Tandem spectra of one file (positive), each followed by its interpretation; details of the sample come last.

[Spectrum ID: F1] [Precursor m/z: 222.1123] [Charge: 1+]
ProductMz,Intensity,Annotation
52.0018,1,
54.9584,1,
57.0705,1,
58.0656,46,C3H8N+ (C9H8O3 lost)
59.0736,2,
69.0704,2,
81.0698,2,
81.9294,1,
84.9599,2,
90.9764,3,
91.0541,13,C7H7+ (C5H9NO3 lost)
93.0705,2,
95.0856,6,C7H11+ (C5H5NO3 lost)
98.8608,1,
99.0443,2,
107.0856,2,
109.1014,3,C8H13+ (C4H3NO3 lost)
118.0408,2,
119.0492,57,C8H7O+ (C4H9NO2 lost)
121.0653,1,
123.0804,3,C8H11O+ (C4H5NO2 lost)
128.9417,2,
135.0442,16,C8H7O2+ (C4H9NO lost)
138.0054,1,
149.0605,2,
153.9803,2,
161.0963,2,
163.0388,15,C9H7O3+ (C3H9N lost)
175.0282,3,
176.9805,7,
178.1227,52,C11H16NO+ (CO2 lost)
193.0386,2,
198.0203,3,
199.9977,5,
222.1127,100,precursor
ID: The ion is C12H16NO3+. Observed at 510 s.
Ranked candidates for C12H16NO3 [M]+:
  C[N+](C)(C)CC(=O)c1ccc(C(=O)O)cc1 (in silico) (0.09)
  C[N+](C)(C)C(C(=O)O)C(=O)c1ccccc1 (in silico) (0.07)
  not listed (0.84)

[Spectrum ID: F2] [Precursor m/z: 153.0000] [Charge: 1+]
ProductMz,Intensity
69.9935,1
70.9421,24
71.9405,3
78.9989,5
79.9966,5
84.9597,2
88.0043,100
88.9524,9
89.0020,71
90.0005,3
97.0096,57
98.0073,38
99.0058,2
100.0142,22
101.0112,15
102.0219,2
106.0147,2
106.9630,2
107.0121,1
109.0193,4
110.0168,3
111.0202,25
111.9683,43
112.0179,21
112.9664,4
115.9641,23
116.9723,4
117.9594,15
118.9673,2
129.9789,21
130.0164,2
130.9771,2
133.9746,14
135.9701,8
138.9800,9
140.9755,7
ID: Unknown. Observed at 466 s.

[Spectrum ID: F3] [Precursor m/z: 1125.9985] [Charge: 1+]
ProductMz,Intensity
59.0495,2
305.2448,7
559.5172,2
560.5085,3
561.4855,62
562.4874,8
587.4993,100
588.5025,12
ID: Unassigned. Observed at 459 s.

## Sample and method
Organism: Homo sapiens
Acquired on: Q Exactive
Study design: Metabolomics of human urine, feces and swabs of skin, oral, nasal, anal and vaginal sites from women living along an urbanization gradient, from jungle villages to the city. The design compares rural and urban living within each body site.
Material: feces
Clinical group: healthy
Extract: ethanol-water (9:1)
Method: C18 positive ESI, Q Exactive
Study: Amerindians UrbanizationGradient
Accession: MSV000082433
